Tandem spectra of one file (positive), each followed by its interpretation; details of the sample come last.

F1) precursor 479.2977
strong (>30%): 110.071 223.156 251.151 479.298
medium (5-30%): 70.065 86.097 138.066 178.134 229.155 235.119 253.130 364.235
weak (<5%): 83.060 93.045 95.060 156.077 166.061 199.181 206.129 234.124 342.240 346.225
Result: C23H39N6O5+; most likely C23H38N6O5 as [M+H]+. No structure assigned. Likely class: Polypeptides. RT = 5.6 min.
Candidates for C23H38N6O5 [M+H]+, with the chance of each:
  CC(C)CC(NC(=O)C(N)Cc1cnc[nH]1)C(=O)NC(CC(C)C)C(=O)N1CCCC1C(=O)O (in silico) (0.08)
  CC(C)CC(N)C(=O)NC(Cc1cnc[nH]1)C(=O)NC(CC(C)C)C(=O)N1CCCC1C(=O)O (in silico) (0.05)
  none of these (0.87)
Assigned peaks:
  479.298: C23H39N6O5+ (precursor)
  364.235: C20H32N2O4+•
  253.130: C11H17N4O3+
  251.151: C12H19N4O2+
  235.119: C11H15N4O2+
  229.155: C11H21N2O3+
  223.156: C11H19N4O+
  178.134: C10H16N3+
  138.066: C6H8N3O+
  110.071: C5H8N3+
  95.060: C5H7N2+
  86.097: C5H12N+
  70.065: C4H8N+

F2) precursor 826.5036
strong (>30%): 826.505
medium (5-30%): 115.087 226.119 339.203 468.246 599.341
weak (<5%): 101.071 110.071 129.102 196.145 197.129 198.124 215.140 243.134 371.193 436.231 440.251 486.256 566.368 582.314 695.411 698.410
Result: C38H68N9O11+; most likely C38H67N9O11 as [M+H]+. No structure assigned. Likely class: Carboxylic acids and derivatives. RT = 5.7 min.
Assigned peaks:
  826.505: C38H68N9O11+ (precursor)
  599.341: C31H51O11+
  566.368: C31H52NO8+
  486.256: C21H36N5O8+
  468.246: C23H36N2O8+•
  440.251: C21H30N9O2+
  339.203: C17H23N8+
  226.119: C10H16N3O3+
  215.140: C10H19N2O3+
  198.124: C9H16N3O2+
  197.129: C10H17N2O2+
  196.145: C10H18N3O+
  129.102: C6H13N2O+
  115.087: C5H11N2O+
  110.071: C5H8N3+
  101.071: C4H9N2O+

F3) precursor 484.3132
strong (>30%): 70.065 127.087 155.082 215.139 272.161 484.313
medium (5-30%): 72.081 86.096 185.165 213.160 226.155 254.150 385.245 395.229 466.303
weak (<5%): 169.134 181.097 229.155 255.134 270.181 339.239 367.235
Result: C23H42N5O6+; most likely C23H41N5O6 as [M+H]+. No structure assigned. Likely class: Polypeptides. RT = 5.7 min.
Candidates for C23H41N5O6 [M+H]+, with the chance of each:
  CC(C)CC(NC(=O)C(N)C(C)C)C(=O)NCC(=O)N1CCCC1C(=O)NC(C(=O)O)C(C)C (0.47)
  CCC(C)C(NC(=O)C(N)C(C)C)C(=O)NCC(=O)N1CCCC1C(=O)NC(C(=O)O)C(C)C (in silico) (0.04)
  CCC(C)C(N)C(=O)NC(C(=O)NCC(=O)N1CCCC1C(=O)NC(C(=O)O)C(C)C)C(C)C (in silico) (0.04)
  none of these (0.45)
Assigned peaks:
  484.313: C23H42N5O6+ (precursor)
  466.303: C23H40N5O5+ loss of H2O
  395.229: C19H31N4O5+ loss of C4H11NO
  272.161: C12H22N3O4+
  270.181: C13H24N3O3+
  255.134: C12H19N2O4+
  254.150: C12H20N3O3+
  229.155: C11H21N2O3+
  226.155: C11H20N3O2+
  215.139: C10H19N2O3+
  213.160: C11H21N2O2+
  185.165: C10H21N2O+
  155.082: C7H11N2O2+
  127.087: C6H11N2O+
  86.096: C5H12N+
  72.081: C4H10N+
  70.065: C4H8N+

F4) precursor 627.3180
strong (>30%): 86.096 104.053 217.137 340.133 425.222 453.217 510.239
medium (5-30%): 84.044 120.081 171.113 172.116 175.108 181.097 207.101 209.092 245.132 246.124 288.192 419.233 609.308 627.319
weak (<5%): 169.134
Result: C28H47N6O8S+; most likely C28H46N6O8S as [M+H]+. No structure assigned. Likely class: Polypeptides. RT = 5.8 min.
Candidates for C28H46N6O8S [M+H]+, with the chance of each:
  CCC(C)C(NC(=O)C(CCSC)NC(=O)C1CCCN1C(=O)C1CCC(=O)N1)C(=O)NCC(=O)NC(C(=O)O)C(C)C (in silico) (0.18)
  none of these (0.82)
Assigned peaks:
  627.319: C28H47N6O8S+ (precursor)
  609.308: C28H45N6O7S+ loss of H2O
  288.192: C13H26N3O4+
  246.124: C13H16N3O2+
  217.137: C10H21N2OS+
  209.092: C10H13N2O3+
  207.101: C12H15O3+
  181.097: C9H13N2O2+
  175.108: C7H15N2O3+
  172.116: C9H18NS+
  171.113: C8H15N2O2+
  169.134: C9H17N2O+
  120.081: C8H10N+
  104.053: C4H10NS+
  86.096: C5H12N+
  84.044: C4H6NO+

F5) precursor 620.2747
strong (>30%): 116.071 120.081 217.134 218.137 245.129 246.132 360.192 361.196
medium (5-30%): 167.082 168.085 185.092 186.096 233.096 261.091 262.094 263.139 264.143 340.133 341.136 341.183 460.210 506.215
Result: C29H42N5O8S+; most likely C29H41N5O8S as [M+H]+. No structure assigned. Likely class: Polypeptides. RT = 5.6 min.
Candidates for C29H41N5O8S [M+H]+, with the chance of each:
  CSCCC(NC(=O)C(N)CCC(=O)O)C(=O)N1CCCC1C(=O)NC(Cc1ccccc1)C(=O)N1CCCC1C(=O)O (in silico) (0.22)
  none of these (0.78)
Assigned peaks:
  506.215: C27H30N4O6+•
  341.136: C24H21S+
  263.139: C14H19N2O3+
  262.094: C11H12N5O3+
  245.129: C14H17N2O2+
  217.134: C13H17N2O+
  185.092: C8H13N2O3+
  167.082: C8H11N2O2+
  120.081: C8H10N+
  116.071: C5H10NO2+

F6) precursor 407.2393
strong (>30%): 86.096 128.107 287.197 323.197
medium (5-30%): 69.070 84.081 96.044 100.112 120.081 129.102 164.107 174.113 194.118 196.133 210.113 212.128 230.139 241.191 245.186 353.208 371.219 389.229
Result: C18H35N2O8+; most likely C18H34N2O8 as [M+H]+. No structure assigned. RT = 5.7 min.
Assigned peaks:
  353.208: C18H29N2O5+ loss of 3 H2O
  323.197: C17H27N2O4+ loss of CH8O4
  287.197: C14H27N2O4+
  245.186: C12H25N2O3+
  241.191: C13H25N2O2+
  230.139: C11H20NO4+
  212.128: C11H18NO3+
  210.113: C11H16NO3+
  196.133: C11H18NO2+
  194.118: C11H16NO2+
  174.113: C8H16NO3+
  164.107: C10H14NO+
  129.102: C6H13N2O+
  128.107: C7H14NO+
  120.081: C8H10N+
  100.112: C6H14N+
  96.044: C5H6NO+
  86.096: C5H12N+
  84.081: C5H10N+
  69.070: C5H9+

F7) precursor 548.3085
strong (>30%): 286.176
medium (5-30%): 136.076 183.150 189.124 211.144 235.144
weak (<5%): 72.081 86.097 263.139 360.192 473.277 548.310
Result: Composition C27H42N5O7+; not identified further. Likely class: Polypeptides. RT = 5.7 min.
Assigned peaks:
  548.310: C27H42N5O7+ (precursor)
  286.176: C13H24N3O4+
  235.144: C13H19N2O2+
  211.144: C11H19N2O2+
  189.124: C8H17N2O3+
  183.150: C10H19N2O+
  136.076: C8H10NO+

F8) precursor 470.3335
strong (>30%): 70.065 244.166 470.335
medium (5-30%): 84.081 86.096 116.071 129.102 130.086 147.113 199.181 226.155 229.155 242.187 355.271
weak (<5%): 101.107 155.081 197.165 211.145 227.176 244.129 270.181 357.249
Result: C23H44N5O5+; most likely C23H43N5O5 as [M+H]+. No structure assigned. Likely class: Polypeptides. RT = 5.6 min.
Assigned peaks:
  470.335: C23H44N5O5+ (precursor)
  357.249: C17H33N4O4+
  270.181: C13H24N3O3+
  244.166: C11H22N3O3+
  242.187: C12H24N3O2+
  229.155: C11H21N2O3+
  226.155: C11H20N3O2+
  199.181: C11H23N2O+
  147.113: C6H15N2O2+
  130.086: C6H12NO2+
  129.102: C6H13N2O+
  116.071: C5H10NO2+
  86.096: C5H12N+
  84.081: C5H10N+
  70.065: C4H8N+

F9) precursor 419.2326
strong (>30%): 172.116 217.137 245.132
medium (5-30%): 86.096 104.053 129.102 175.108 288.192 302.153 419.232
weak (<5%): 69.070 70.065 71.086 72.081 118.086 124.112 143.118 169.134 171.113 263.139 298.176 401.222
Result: C18H35N4O5S+; most likely C18H34N4O5S as [M+H]+. No structure assigned. Likely class: Polypeptides. RT = 5.6 min.
Candidates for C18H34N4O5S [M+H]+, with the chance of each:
  CSCCC(N)C(=O)NC(CC(C)C)C(=O)NCC(=O)NC(C(=O)O)C(C)C (in silico) (0.07)
  CCC(C)C(NC(=O)C(N)CCSC)C(=O)NCC(=O)NC(C(=O)O)C(C)C (in silico) (0.05)
  none of these (0.88)
Assigned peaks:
  419.232: C18H35N4O5S+ (precursor)
  302.153: C13H24N3O3S+
  298.176: C14H24N3O4+
  288.192: C13H26N3O4+
  245.132: C11H21N2O2S+
  217.137: C10H21N2OS+
  175.108: C7H15N2O3+
  172.116: C9H18NS+
  129.102: C6H13N2O+
  124.112: C8H14N+
  104.053: C4H10NS+
  86.096: C5H12N+
  72.081: C4H10N+
  70.065: C4H8N+

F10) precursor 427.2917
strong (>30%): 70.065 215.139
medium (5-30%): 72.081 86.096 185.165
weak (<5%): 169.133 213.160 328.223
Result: C21H39N4O5+; most likely C21H38N4O5 as [M+H]+. No structure assigned. Likely class: Polypeptides. RT = 5.7 min.
Candidates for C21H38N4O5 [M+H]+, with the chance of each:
  CC(C)CC(NC(=O)C(N)C(C)C)C(=O)N1CCCC1C(=O)NC(C(=O)O)C(C)C (0.15)
  CCC(C)C(NC(=O)C(N)C(C)C)C(=O)N1CCCC1C(=O)NC(C(=O)O)C(C)C (in silico) (0.07)
  none of these (0.78)
Assigned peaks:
  215.139: C10H19N2O3+
  185.165: C10H21N2O+
  86.096: C5H12N+
  72.081: C4H10N+
  70.065: C4H8N+

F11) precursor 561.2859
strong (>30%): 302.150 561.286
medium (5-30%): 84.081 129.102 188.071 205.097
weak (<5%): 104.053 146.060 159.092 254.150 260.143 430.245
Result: Composition C27H41N6O5S+; not identified further. RT = 5.8 min.
Assigned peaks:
  561.286: C27H41N6O5S+ (precursor)
  302.150: C16H20N3O3+
  205.097: C11H13N2O2+
  188.071: C11H10NO2+
  129.102: C6H13N2O+
  84.081: C5H10N+

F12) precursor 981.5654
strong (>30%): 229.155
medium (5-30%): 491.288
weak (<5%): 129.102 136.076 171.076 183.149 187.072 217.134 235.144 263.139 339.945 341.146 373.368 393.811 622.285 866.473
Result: C50H77N8O12+; most likely C25H38N4O6 as [2M+H]+. No structure assigned. Likely class: Carboxylic acids and derivatives. This ion alone may not settle the call. RT = 5.6 min.
Assigned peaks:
  622.285: C31H44NO12+
  491.288: C26H35N8O2+
  229.155: C11H21N2O3+
  136.076: C8H10NO+

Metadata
MS platform: Orbitrap Fusion Lumos
Preparation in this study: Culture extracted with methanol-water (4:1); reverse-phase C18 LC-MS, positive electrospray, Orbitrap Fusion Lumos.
Study design: Bifidobacterium longum was grown for 8 hours with or without a bile salt hydrolase inhibitor (GR-7) and with cholic acid and deoxycholic acid. The study examines how inhibiting bile salt hydrolase changes the metabolome, with media and blank controls.
Extract: methanol-water (4:1)
Treatment: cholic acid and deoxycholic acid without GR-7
Run type: medium control
Material: culture
Method: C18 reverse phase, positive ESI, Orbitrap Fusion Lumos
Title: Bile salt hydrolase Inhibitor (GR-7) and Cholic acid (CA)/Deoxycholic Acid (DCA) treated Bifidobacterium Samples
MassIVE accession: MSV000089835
